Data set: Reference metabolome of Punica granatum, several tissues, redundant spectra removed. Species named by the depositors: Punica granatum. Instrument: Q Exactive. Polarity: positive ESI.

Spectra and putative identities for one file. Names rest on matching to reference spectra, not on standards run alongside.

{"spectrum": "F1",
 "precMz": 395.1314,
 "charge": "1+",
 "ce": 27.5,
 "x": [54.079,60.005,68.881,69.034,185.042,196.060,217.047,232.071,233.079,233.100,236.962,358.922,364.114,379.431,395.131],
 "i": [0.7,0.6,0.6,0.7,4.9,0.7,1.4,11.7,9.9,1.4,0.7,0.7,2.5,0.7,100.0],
 "label": ["","","","","C6H10NaO5+","","C10H10NaO4+","C11H13NaO4+•","C11H14NaO4+","","","","C16H21NaO8+•","","C17H24NaO9+ (precursor)"]}
Neutral formula C17H24O9 ([M+Na]+); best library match Syringin, SMILES COc1cc(C=CCO)cc(OC)c1OC1OC(CO)C(O)C(O)C1O. No standard was run, so an isomer is possible. Compound class: Organooxygen compounds.

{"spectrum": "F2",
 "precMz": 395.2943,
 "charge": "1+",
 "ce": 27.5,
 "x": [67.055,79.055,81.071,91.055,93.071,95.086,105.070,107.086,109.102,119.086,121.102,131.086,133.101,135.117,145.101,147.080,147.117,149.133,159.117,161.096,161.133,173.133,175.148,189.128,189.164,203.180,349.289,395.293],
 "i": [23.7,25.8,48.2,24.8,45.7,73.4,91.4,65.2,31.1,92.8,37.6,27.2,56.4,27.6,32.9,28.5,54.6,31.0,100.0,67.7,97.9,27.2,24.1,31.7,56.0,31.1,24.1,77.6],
 "label": ["C5H7+","C6H7+","C6H9+","C7H7+","C7H9+","C7H11+","C8H9+","C8H11+","C8H13+","C9H11+","C9H13+","C10H11+","C10H13+","C10H15+","C11H13+","C10H11O+","C11H15+","C11H17+","C12H15+","C11H13O+","C12H17+","C13H17+","C13H19+","C13H17O+","C14H21+","C15H23+","C26H37+","C27H39O2+ (precursor)"]}
The ion is C27H39O2+. Confidence 0.99.

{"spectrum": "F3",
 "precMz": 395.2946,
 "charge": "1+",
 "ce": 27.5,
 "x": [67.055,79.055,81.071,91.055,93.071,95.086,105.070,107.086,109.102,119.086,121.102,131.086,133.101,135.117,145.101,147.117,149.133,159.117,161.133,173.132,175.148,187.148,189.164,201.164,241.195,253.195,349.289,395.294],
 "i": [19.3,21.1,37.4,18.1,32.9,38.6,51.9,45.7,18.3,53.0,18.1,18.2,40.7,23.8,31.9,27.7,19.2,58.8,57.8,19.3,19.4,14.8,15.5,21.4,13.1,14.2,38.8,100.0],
 "label": ["C5H7+","C6H7+","C6H9+","C7H7+","C7H9+","C7H11+","C8H9+","C8H11+","C8H13+","C9H11+","C9H13+","C10H11+","C10H13+","C10H15+","C11H13+","C11H15+","C11H17+","C12H15+","C12H17+","C13H17+","C13H19+","C14H19+","C14H21+","C15H21+","C18H25+","C19H25+","C26H37+","C27H39O2+ (precursor)"]}
The ion is C27H39O2+. Confidence 0.99.

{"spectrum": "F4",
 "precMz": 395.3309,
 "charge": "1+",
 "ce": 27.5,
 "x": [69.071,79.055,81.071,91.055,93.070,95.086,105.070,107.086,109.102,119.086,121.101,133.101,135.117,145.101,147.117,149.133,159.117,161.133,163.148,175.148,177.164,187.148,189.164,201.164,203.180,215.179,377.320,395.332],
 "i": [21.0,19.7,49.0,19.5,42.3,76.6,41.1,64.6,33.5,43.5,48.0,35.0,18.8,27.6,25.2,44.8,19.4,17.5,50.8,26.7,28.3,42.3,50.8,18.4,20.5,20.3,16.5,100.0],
 "label": ["C5H9+","C6H7+","C6H9+","C7H7+","C7H9+","C7H11+","C8H9+","C8H11+","C8H13+","C9H11+","C9H13+","C10H13+","C10H15+","C11H13+","C11H15+","C11H17+","C12H15+","C12H17+","C12H19+","C13H19+","C13H21+","C14H19+","C14H21+","C15H21+","C15H23+","C16H23+","C28H41+","C28H43O+ (precursor)"]}
The ion is C28H43O+. Confidence 0.99.

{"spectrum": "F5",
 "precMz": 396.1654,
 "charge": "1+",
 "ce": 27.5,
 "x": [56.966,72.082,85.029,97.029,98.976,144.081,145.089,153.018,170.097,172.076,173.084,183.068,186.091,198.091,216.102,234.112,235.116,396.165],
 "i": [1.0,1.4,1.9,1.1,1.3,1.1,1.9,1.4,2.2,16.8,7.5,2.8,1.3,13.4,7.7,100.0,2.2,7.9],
 "label": ["","","","","","","","","","C11H10NO+","","","","C13H12NO+","C13H14NO2+","C13H16NO3+","","C19H26NO8+ (precursor)"]}
The ion is C19H26NO8+. Confidence 0.99.

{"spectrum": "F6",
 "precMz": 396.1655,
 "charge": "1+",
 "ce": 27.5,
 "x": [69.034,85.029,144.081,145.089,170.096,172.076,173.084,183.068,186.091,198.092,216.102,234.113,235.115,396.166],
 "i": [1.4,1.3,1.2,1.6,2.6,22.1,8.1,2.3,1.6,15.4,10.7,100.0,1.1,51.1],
 "label": ["","","","","","C11H10NO+","","","","C13H12NO+","C13H14NO2+","C13H16NO3+","","C19H26NO8+ (precursor)"]}
The ion is C19H26NO8+. Confidence 0.99.

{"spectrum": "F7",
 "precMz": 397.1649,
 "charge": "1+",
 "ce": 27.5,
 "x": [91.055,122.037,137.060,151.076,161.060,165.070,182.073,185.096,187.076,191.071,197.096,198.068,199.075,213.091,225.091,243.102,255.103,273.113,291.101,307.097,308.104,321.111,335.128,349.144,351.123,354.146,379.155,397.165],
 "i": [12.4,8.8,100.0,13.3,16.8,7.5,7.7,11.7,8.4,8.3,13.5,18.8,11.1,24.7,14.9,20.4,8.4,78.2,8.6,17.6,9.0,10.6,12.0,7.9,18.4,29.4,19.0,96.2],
 "label": ["C7H7+","","C8H9O2+","C9H11O2+","C10H9O2+","C13H9+","","C13H13O+","C12H11O2+","C11H11O3+","C14H13O+","C13H10O2+•","C13H11O2+","C14H13O2+","C15H13O2+","C15H15O3+","","C16H17O4+","","C19H15O4+","","","C21H19O4+","C22H21O4+","C21H19O5+","C21H22O5+•","C23H23O5+","C23H25O6+ (precursor)"]}
The ion is C23H25O6+. Confidence 0.98.

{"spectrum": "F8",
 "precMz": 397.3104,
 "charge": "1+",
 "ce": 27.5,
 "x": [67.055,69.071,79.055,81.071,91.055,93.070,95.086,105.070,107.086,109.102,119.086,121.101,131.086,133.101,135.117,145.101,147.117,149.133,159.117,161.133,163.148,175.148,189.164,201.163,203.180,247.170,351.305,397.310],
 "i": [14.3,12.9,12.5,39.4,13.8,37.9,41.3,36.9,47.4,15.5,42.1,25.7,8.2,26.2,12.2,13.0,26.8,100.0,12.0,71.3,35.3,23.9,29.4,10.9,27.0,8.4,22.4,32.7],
 "label": ["C5H7+","C5H9+","C6H7+","C6H9+","C7H7+","C7H9+","C7H11+","C8H9+","C8H11+","C8H13+","C9H11+","C9H13+","C10H11+","C10H13+","C10H15+","C11H13+","C11H15+","C11H17+","C12H15+","C12H17+","C12H19+","C13H19+","C14H21+","C15H21+","C15H23+","C16H23O2+","C26H39+","C27H41O2+ (precursor)"]}
The ion is C27H41O2+. Likely class: Steroids and steroid derivatives. Confidence 1.00.

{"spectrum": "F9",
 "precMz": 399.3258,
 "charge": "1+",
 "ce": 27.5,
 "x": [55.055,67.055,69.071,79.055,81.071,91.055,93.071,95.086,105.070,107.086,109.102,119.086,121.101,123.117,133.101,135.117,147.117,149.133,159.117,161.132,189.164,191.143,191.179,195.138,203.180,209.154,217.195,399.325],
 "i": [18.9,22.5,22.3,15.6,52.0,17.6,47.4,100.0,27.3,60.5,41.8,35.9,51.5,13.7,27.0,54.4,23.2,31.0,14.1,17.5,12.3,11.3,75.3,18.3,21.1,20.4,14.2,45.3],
 "label": ["C4H7+","C5H7+","C5H9+","C6H7+","C6H9+","C7H7+","C7H9+","C7H11+","C8H9+","C8H11+","C8H13+","C9H11+","C9H13+","C9H15+","C10H13+","C10H15+","C11H15+","C11H17+","C12H15+","C12H17+","C14H21+","C13H19O+","C14H23+","C12H19O2+","C15H23+","C13H21O2+","C16H25+","C27H43O2+ (precursor)"]}
Level 3: related to the [M+H-2H2O]+ ion of Obeticholic acid, CCC1C(O)C2C3CCC(C(C)CCC(=O)O)C3(C)CCC2C2(C)CCC(O)CC12, with +CH2 (+14.0157 Da). That gives C27H43O2+. Likely change: one more CH2 (methylated form or homolog). The link is tentative.

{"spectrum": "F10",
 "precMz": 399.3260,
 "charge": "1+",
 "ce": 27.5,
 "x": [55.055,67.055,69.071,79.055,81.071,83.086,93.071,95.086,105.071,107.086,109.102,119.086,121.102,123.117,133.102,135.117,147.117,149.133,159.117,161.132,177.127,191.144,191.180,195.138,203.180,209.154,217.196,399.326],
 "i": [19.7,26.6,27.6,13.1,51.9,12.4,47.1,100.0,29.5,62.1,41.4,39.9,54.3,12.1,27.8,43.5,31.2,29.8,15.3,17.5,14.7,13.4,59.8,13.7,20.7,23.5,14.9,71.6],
 "label": ["C4H7+","C5H7+","C5H9+","C6H7+","C6H9+","C6H11+","C7H9+","C7H11+","C8H9+","C8H11+","C8H13+","C9H11+","C9H13+","C9H15+","C10H13+","C10H15+","C11H15+","C11H17+","C12H15+","C12H17+","C12H17O+","C13H19O+","C14H23+","C12H19O2+","C15H23+","C13H21O2+","C16H25+","C27H43O2+ (precursor)"]}
The ion is C27H43O2+. Likely class: Steroids and steroid derivatives. Confidence 0.99.

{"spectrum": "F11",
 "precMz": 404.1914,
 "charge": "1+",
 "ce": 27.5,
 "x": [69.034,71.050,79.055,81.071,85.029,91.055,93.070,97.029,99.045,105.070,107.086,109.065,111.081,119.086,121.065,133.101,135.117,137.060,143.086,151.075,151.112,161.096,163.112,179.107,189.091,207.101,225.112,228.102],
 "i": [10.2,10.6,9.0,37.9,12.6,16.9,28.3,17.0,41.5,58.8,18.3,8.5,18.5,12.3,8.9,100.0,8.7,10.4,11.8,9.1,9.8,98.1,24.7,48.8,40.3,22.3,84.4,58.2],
 "label": ["C4H5O+","C4H7O+","C6H7+","C6H9+","C4H5O2+","C7H7+","C7H9+","C5H5O2+","C5H7O2+","C8H9+","C8H11+","C7H9O+","C7H11O+","C9H11+","C8H9O+","C10H13+","C10H15+","C8H9O2+","C11H11+","C9H11O2+","C10H15O+","C11H13O+","C11H15O+","C11H15O2+","C12H13O2+","C12H15O3+","C12H17O4+",""]}
C18H30NO9+; most likely C18H26O9 as [M+NH4]+. No structure assigned. Confidence 0.97.

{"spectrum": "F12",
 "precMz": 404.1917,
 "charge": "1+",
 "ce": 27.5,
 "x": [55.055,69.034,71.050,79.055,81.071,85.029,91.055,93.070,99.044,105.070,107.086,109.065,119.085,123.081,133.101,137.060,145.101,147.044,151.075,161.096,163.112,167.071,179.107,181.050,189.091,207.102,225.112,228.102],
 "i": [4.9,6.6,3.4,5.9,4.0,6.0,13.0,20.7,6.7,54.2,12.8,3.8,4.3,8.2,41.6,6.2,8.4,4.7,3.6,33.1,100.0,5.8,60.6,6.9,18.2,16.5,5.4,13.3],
 "label": ["C4H7+","C4H5O+","","C6H7+","C6H9+","C4H5O2+","C7H7+","C7H9+","C5H7O2+","C8H9+","C8H11+","","C9H11+","C8H11O+","C10H13+","C8H9O2+","C11H13+","C9H7O2+","","C11H13O+","C11H15O+","C9H11O3+","C11H15O2+","C9H9O4+","C12H13O2+","C12H15O3+","C12H17O4+",""]}
C18H30NO9+; most likely C18H26O9 as [M+NH4]+. No structure assigned. Confidence 0.99.

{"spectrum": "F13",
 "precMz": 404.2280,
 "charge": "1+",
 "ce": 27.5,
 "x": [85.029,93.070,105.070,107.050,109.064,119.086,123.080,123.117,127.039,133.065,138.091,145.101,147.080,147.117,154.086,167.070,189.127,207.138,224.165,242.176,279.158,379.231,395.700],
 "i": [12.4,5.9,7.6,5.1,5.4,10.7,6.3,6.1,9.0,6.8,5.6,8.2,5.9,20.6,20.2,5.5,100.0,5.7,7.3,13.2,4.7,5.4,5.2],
 "label": ["C4H5O2+","C7H9+","C8H9+","C7H7O+","C7H9O+","C9H11+","C8H11O+","C9H15+","C6H7O3+","C9H9O+","","C11H13+","C10H11O+","C11H15+","C8H12NO2+","C9H11O3+","C13H17O+","C13H19O2+","C13H22NO2+","C13H24NO3+","","",""]}
The ion is C19H34NO8+. Likely class: Prenol lipids. Confidence 1.00.

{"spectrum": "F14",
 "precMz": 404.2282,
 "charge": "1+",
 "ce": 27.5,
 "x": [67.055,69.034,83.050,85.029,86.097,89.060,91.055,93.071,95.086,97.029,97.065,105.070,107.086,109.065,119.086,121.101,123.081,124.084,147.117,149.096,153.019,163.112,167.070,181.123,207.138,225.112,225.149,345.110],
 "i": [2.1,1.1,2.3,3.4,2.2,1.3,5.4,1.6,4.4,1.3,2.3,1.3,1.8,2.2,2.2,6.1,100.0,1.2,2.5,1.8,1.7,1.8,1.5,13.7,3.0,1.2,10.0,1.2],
 "label": ["","","","","","","C7H7+","","C7H11+","","","","","","","C9H13+","C8H11O+","","","","","","","C11H17O2+","","","C13H21O3+",""]}
C19H34NO8+; most likely C19H30O8 as [M+NH4]+. No structure assigned. Confidence 0.95.
Ranked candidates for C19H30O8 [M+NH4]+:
- CC1=CC(=O)CC(C)(C)C1C1OC1C(C)OC1OC(CO)C(O)C(O)C1O (in silico), p=0.07
- CC(=O)CCC1=C(C)C(=O)C(OC2OC(CO)C(O)C(O)C2O)CC1(C)C, p=0.06
- none of these, p=0.87

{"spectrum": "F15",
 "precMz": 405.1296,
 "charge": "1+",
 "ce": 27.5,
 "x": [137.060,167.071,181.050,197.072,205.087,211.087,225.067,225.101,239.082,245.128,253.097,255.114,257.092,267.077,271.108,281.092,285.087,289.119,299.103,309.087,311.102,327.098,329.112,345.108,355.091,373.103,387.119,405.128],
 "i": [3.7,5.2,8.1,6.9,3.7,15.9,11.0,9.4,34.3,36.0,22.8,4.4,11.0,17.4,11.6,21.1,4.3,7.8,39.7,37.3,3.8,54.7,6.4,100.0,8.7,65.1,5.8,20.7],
 "label": ["","C9H11O3+","C9H9O4+","C12H9N2O+","","C13H11N2O+","C13H9N2O2+","","C14H11N2O2+","C14H17N2O2+","C15H13N2O2+","C15H15N2O2+","C14H13N2O3+","C15H11N2O3+","C15H15N2O3+","C16H13N2O3+","C15H13N2O4+","C15H17N2O4+","C16H15N2O4+","C17H13N2O4+","","C17H15N2O5+","","C17H17N2O6+","","C18H17N2O7+","C19H19N2O7+","C19H21N2O8+ (precursor)"]}
C19H21N2O8+; most likely C19H20N2O8 as [M+H]+. No structure assigned. Confidence 0.81.

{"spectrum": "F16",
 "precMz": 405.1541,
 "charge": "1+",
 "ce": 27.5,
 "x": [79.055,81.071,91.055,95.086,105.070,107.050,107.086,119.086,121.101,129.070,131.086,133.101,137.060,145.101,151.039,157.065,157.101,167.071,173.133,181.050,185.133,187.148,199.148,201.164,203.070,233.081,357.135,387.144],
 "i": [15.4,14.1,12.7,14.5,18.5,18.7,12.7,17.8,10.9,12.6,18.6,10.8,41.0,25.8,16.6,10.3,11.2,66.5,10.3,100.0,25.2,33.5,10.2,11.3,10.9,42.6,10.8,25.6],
 "label": ["C6H7+","C6H9+","C7H7+","C7H11+","C8H9+","C7H7O+","C8H11+","C9H11+","C9H13+","C10H9+","C10H11+","C10H13+","C8H9O2+","C11H13+","C8H7O3+","C11H9O+","C12H13+","C9H11O3+","C13H17+","C9H9O4+","C14H17+","C14H19+","C15H19+","C15H21+","C12H11O3+","C13H13O4+","C20H21O6+","C21H23O7+"]}
Tentative composition C21H25O8+. Confidence 0.64.

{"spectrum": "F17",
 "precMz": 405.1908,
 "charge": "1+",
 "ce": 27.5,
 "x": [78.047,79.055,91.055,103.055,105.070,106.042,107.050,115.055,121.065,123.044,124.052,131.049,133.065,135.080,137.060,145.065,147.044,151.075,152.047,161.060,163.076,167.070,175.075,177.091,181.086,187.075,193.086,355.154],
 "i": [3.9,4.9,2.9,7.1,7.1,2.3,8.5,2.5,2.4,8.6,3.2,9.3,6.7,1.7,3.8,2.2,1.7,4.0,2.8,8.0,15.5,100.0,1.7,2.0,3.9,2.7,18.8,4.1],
 "label": ["","C6H7+","","C8H7+","C8H9+","","C7H7O+","","","C7H7O2+","","C9H7O+","C9H9O+","","","","","C9H11O2+","","C10H9O2+","C10H11O2+","C9H11O3+","","","","","C11H13O3+","C21H23O5+"]}
The ion is C22H29O7+. Confidence 1.00.

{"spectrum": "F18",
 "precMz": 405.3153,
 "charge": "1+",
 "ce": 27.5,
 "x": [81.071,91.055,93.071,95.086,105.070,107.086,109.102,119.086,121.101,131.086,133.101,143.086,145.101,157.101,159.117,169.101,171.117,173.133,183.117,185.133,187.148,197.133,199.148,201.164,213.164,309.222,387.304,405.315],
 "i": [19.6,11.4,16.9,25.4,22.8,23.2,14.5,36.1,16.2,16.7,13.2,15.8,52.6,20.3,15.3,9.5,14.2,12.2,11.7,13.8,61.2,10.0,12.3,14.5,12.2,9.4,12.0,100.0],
 "label": ["C6H9+","C7H7+","C7H9+","C7H11+","C8H9+","C8H11+","C8H13+","C9H11+","C9H13+","C10H11+","C10H13+","C11H11+","C11H13+","C12H13+","C12H15+","C13H13+","C13H15+","C13H17+","C14H15+","C14H17+","C14H19+","C15H17+","C15H19+","C15H21+","C16H21+","C22H29O+","C29H39+","C29H41O+ (precursor)"]}
The ion is C29H41O+. Confidence 0.93.

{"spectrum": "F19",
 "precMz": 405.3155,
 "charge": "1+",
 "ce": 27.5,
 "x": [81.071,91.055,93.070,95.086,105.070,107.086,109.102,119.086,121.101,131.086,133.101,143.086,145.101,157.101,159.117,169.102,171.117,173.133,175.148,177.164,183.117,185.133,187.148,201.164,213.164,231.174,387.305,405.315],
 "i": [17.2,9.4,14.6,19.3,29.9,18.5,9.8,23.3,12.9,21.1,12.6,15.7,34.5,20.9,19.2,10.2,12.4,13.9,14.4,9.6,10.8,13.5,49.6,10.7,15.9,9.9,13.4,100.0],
 "label": ["C6H9+","C7H7+","C7H9+","C7H11+","C8H9+","C8H11+","C8H13+","C9H11+","C9H13+","C10H11+","C10H13+","C11H11+","C11H13+","C12H13+","C12H15+","C13H13+","C13H15+","C13H17+","C13H19+","C13H21+","C14H15+","C14H17+","C14H19+","C15H21+","C16H21+","C16H23O+","C29H39+","C29H41O+ (precursor)"]}
The ion is C29H41O+. Confidence 0.93.

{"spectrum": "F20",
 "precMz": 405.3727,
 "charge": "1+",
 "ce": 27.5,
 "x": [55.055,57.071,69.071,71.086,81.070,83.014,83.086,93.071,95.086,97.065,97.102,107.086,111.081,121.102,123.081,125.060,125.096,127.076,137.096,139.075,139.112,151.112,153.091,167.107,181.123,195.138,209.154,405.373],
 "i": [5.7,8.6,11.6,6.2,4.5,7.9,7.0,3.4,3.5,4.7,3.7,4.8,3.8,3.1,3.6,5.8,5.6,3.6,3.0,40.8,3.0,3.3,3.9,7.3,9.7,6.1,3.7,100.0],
 "label": ["C4H7+","C4H9+","C5H9+","C5H11+","C6H9+","C4H3O2+","C6H11+","C7H9+","C7H11+","C6H9O+","C7H13+","C8H11+","C7H11O+","C9H13+","C8H11O+","C7H9O2+","C8H13O+","C7H11O2+","C9H13O+","C8H11O2+","C9H15O+","C10H15O+","C9H13O2+","C10H15O2+","C11H17O2+","C12H19O2+","C13H21O2+","C27H49O2+ (precursor)"]}
Level 4: C27H49O2+.
